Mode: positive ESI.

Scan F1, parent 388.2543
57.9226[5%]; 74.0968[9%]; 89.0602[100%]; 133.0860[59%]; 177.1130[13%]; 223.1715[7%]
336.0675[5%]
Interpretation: Main product ions: 177.1130 C8H17O4+, 133.0860 C6H13O3+, 89.0602 C4H9O2+. Best structure, with high confidence: Octaethylene glycol, OCCOCCOCCOCCOCCOCCOCCOCCO (C16H34O9, [M+NH4]+). (p = 0.90). RT = 2.9 min.
Structure candidates for C16H34O9 [M+NH4]+, most likely first: 0.90 Octaethylene glycol, OCCOCCOCCOCCOCCOCCOCCOCCO; 0.10 something else

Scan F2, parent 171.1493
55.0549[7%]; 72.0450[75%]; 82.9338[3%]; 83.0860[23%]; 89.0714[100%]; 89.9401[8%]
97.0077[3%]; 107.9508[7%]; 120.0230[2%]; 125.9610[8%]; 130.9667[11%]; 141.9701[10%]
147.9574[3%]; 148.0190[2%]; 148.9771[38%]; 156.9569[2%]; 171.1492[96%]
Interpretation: Assigned ions: 89.0714 C3H9N2O+, 83.0860 C6H11+, 72.0450 C3H6NO+, 55.0549 C4H7+. Ion C9H19N2O+, likely [M+H]+ of C9H18N2O; structure open. (p = 0.98). RT = 1.8 min.
Structure candidates for C9H18N2O [M+H]+, most likely first: 0.36 3-Cyclohexyl-1,1-dimethylurea, CN(C)C(=O)NC1CCCCC1; 0.64 something else

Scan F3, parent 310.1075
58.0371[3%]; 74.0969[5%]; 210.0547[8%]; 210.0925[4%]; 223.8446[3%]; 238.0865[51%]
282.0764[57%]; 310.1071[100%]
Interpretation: Main product ions: 282.0764 C16H12NO4+, 238.0865 C15H12NO2+. Best ion formula, uncertain: C18H16NO4+. (p = 0.58). RT = 3.2 min

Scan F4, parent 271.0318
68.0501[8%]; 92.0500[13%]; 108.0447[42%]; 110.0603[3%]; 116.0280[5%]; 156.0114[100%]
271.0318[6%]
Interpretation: Assigned ions: 156.0114 C6H6NO2S+, 108.0447 C6H6NO+. Neutral formula C9H10N4O2S2 ([M+H]+); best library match sulfamethizole, SMILES Cc1nnc(NS(=O)(=O)c2ccc(N)cc2)s1. (Benzene and substituted derivatives). RT = 3.6 min

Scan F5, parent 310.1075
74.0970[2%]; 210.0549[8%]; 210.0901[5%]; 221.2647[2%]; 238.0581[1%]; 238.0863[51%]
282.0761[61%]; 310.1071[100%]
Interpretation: Assigned ions: 282.0761 C16H12NO4+, 238.0863 C15H12NO2+, 210.0549 C13H8NO2+. Best ion formula, uncertain: C18H16NO4+. (p = 0.58). RT = 3.0 min

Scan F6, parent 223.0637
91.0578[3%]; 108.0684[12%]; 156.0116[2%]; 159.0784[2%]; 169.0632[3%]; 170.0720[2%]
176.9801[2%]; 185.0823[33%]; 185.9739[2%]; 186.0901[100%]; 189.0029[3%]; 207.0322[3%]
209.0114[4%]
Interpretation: Unassigned. RT = 4.1 min

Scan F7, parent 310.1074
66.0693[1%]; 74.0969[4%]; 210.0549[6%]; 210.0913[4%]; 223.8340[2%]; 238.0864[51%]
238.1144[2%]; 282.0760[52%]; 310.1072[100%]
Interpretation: Fragment formulas: 282.0760 C16H12NO4+, 238.0864 C15H12NO2+, 210.0913 C14H12NO+, 210.0549 C13H8NO2+. Best ion formula, uncertain: C18H16NO4+. (p = 0.58). RT = 3.1 min

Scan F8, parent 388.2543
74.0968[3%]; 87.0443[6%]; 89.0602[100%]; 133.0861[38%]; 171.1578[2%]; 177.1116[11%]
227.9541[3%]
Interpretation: Assigned ions: 177.1116 C8H17O4+, 133.0861 C6H13O3+, 89.0602 C4H9O2+, 87.0443 C4H7O2+. Best structure, with high confidence: Octaethylene glycol, OCCOCCOCCOCCOCCOCCOCCOCCO (C16H34O9, [M+NH4]+). (p = 0.91). RT = 2.4 min.
Structure candidates for C16H34O9 [M+NH4]+, most likely first: 0.91 Octaethylene glycol, OCCOCCOCCOCCOCCOCCOCCOCCO; 0.09 something else

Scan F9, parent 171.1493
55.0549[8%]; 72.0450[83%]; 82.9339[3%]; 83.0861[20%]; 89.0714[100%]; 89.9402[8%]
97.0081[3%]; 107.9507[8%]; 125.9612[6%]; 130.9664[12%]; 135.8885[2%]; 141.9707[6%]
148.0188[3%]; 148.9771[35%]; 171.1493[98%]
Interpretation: Fragments: 89.0714 C3H9N2O+, 83.0861 C6H11+, 72.0450 C3H6NO+, 55.0549 C4H7+. Ion C9H19N2O+, likely [M+H]+ of C9H18N2O; structure open. (p = 0.98). RT = 2.2 min.
Structure candidates for C9H18N2O [M+H]+, most likely first: 0.36 3-Cyclohexyl-1,1-dimethylurea, CN(C)C(=O)NC1CCCCC1; 0.64 something else

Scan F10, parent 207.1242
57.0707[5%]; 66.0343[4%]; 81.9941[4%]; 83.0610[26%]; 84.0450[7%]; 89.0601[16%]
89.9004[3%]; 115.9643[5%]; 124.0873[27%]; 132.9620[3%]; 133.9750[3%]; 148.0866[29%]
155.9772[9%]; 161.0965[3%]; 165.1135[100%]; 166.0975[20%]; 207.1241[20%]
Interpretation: Assigned ions: 165.1135 C8H13N4+, 148.0866 C8H10N3+. The ion is C10H15N4O+. (p = 0.95). RT = 4.0 min

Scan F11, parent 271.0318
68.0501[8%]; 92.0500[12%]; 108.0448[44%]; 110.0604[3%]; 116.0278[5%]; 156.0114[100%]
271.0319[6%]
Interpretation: Assigned ions: 156.0114 C6H6NO2S+, 116.0278 C3H6N3S+, 110.0604 C6H8NO+, 108.0448 C6H6NO+, 92.0500 C6H6N+, 68.0501 C4H6N+. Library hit: sulfamethizole; C9H10N4O2S2; [M+H]+; Cc1nnc(NS(=O)(=O)c2ccc(N)cc2)s1. Belongs to Benzene and substituted derivatives. RT = 3.7 min

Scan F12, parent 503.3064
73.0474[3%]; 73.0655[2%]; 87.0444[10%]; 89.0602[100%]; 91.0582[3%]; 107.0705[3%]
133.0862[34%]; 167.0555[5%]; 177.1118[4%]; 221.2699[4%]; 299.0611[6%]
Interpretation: Main product ions: 177.1118 C8H17O4+, 133.0862 C6H13O3+, 107.0705 C4H11O3+, 89.0602 C4H9O2+, 87.0444 C4H7O2+. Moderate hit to undecaethylene glycol, C(COCCO)OCCOCCOCCOCCOCCOCCOCCOCCOCCO; C22H46O12 as [M+H]+. The formula is firmer than the structure. RT = 3.5 min

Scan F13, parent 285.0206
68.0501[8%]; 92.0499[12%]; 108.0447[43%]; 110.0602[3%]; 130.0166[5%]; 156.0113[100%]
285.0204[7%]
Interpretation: Fragment formulas: 156.0113 C6H6NO2S+, 108.0447 C6H6NO+, 92.0499 C6H6N+, 68.0501 C4H6N+. C10H9ClN4O2S, seen as [M+H]+. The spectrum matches Sulfachloropyridazine, Nc1ccc(S(=O)(=O)Nc2ccc(Cl)nn2)cc1 (MSI level 2). Compound class: Benzenoids / Benzene and substituted derivatives. RT = 4.2 min

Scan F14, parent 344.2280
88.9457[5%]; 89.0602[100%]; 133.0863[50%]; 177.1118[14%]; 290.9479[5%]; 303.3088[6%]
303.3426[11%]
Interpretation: Main product ions: 177.1118 C8H17O4+, 133.0863 C6H13O3+, 89.0602 C4H9O2+. Best structure, with high confidence: heptaethylene glycol, OCCOCCOCCOCCOCCOCCOCCO (C14H30O8, [M+NH4]+). (p = 0.92). RT = 2.3 min.
Structure candidates for C14H30O8 [M+NH4]+, most likely first: 0.92 heptaethylene glycol, OCCOCCOCCOCCOCCOCCOCCO; 0.08 something else

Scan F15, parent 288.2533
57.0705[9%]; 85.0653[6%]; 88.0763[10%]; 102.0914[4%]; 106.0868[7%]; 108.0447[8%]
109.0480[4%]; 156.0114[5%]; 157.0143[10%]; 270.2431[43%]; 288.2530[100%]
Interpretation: Main product ions: 270.2431 C16H32NO2+, 85.0653 C5H9O+, 57.0705 C4H9+. The ion is C16H34NO3+. (p = 1.00). RT = 4.3 min

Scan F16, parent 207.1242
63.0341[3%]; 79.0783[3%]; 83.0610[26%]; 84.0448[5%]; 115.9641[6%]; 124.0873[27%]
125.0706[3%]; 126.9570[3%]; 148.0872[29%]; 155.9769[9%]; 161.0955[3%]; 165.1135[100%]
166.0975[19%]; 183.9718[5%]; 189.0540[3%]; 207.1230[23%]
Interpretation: Assigned ions: 166.0975 C8H12N3O+, 165.1135 C8H13N4+, 148.0872 C8H10N3+, 124.0873 C6H10N3+, 84.0448 C4H6NO+, 83.0610 C4H7N2+. The ion is C10H15N4O+. (p = 0.95). RT = 3.8 min

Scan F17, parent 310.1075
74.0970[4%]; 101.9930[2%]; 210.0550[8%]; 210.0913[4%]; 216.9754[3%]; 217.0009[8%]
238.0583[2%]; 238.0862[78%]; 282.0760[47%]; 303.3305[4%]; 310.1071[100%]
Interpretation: Peaks explained: 282.0760 C16H12NO4+, 238.0862 C15H12NO2+, 210.0913 C14H12NO+, 210.0550 C13H8NO2+. Best ion formula, uncertain: C18H16NO4+. (p = 0.58). RT = 2.9 min

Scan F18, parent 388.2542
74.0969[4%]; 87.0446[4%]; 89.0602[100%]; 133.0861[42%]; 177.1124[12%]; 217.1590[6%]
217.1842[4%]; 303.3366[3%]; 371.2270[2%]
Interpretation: Main product ions: 133.0861 C6H13O3+, 89.0602 C4H9O2+. Best structure, with high confidence: Octaethylene glycol, OCCOCCOCCOCCOCCOCCOCCOCCO (C16H34O9, [M+NH4]+). (p = 0.90). RT = 2.7 min.
Structure candidates for C16H34O9 [M+NH4]+, most likely first: 0.90 Octaethylene glycol, OCCOCCOCCOCCOCCOCCOCCOCCO; 0.10 something else

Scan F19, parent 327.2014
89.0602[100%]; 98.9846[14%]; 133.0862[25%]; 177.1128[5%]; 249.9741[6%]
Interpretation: Fragments: 133.0862 C6H13O3+, 89.0602 C4H9O2+. Best structure, with high confidence: heptaethylene glycol, OCCOCCOCCOCCOCCOCCOCCO (C14H30O8, [M+H]+). (p = 1.00). RT = 2.4 min.
Structure candidates for C14H30O8 [M+H]+, most likely first: 1.00 heptaethylene glycol, OCCOCCOCCOCCOCCOCCOCCO; 0.00 something else

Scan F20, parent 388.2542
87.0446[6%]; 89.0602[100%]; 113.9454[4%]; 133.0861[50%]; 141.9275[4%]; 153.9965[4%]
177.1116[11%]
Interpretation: Peaks explained: 177.1116 C8H17O4+, 133.0861 C6H13O3+, 89.0602 C4H9O2+. Best structure, with high confidence: Octaethylene glycol, OCCOCCOCCOCCOCCOCCOCCOCCO (C16H34O9, [M+NH4]+). Likely class: Organooxygen compounds. (p = 0.91). RT = 2.5 min.
Structure candidates for C16H34O9 [M+NH4]+, most likely first: 0.91 Octaethylene glycol, OCCOCCOCCOCCOCCOCCOCCOCCO; 0.09 something else

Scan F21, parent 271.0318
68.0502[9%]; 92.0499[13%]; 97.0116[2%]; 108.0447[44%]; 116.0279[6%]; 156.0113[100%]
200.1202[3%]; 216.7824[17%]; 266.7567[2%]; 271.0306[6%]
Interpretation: Fragments: 156.0113 C6H6NO2S+, 116.0279 C3H6N3S+, 108.0447 C6H6NO+, 92.0499 C6H6N+, 68.0502 C4H6N+. Best structure, with high confidence: sulfamethizole, Cc1nnc(NS(=O)(=O)c2ccc(N)cc2)s1 (C9H10N4O2S2, [M+H]+). Likely class: Benzene and substituted derivatives. (p = 0.91). RT = 3.8 min.
Structure candidates for C9H10N4O2S2 [M+H]+, most likely first: 0.91 sulfamethizole, Cc1nnc(NS(=O)(=O)c2ccc(N)cc2)s1; 0.09 something else

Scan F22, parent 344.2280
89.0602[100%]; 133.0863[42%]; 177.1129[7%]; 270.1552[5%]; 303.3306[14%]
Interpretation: Main product ions: 270.1552 C10H24NO7+, 177.1129 C8H17O4+, 133.0863 C6H13O3+, 89.0602 C4H9O2+. Best structure, with high confidence: heptaethylene glycol, OCCOCCOCCOCCOCCOCCOCCO (C14H30O8, [M+NH4]+). Likely class: Organooxygen compounds. (p = 0.96). RT = 2.4 min.
Structure candidates for C14H30O8 [M+NH4]+, most likely first: 0.96 heptaethylene glycol, OCCOCCOCCOCCOCCOCCOCCO; 0.04 something else

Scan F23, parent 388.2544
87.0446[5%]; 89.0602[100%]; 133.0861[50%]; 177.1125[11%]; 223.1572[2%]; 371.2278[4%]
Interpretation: Fragment formulas: 177.1125 C8H17O4+, 133.0861 C6H13O3+, 89.0602 C4H9O2+. Best structure, with high confidence: Octaethylene glycol, OCCOCCOCCOCCOCCOCCOCCOCCO (C16H34O9, [M+NH4]+). Likely class: Organooxygen compounds. (p = 0.91). RT = 2.8 min.
Structure candidates for C16H34O9 [M+NH4]+, most likely first: 0.91 Octaethylene glycol, OCCOCCOCCOCCOCCOCCOCCOCCO; 0.09 something else

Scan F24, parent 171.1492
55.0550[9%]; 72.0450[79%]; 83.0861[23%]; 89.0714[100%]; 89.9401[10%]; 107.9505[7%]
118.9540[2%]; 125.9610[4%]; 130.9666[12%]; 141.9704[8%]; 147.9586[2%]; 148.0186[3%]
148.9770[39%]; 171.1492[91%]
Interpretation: Ion C9H19N2O+, likely [M+H]+ of C9H18N2O; structure open. (p = 0.98). RT = 1.9 min.
Structure candidates for C9H18N2O [M+H]+, most likely first: 0.36 3-Cyclohexyl-1,1-dimethylurea, CN(C)C(=O)NC1CCCCC1; 0.64 something else

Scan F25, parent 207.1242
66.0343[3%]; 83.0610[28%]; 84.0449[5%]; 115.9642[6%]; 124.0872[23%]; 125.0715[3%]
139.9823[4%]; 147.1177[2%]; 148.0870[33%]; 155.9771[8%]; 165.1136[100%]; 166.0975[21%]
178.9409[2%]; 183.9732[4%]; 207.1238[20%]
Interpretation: Main product ions: 165.1136 C8H13N4+, 148.0870 C8H10N3+. The ion is C10H15N4O+. (p = 0.95). RT = 3.9 min

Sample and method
Acquired on: Q Exactive HF
Preparation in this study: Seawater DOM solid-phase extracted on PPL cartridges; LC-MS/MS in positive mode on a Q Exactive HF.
Run type: pooled QC
Method: LC-MS/MS positive mode, Q Exactive HF
Title: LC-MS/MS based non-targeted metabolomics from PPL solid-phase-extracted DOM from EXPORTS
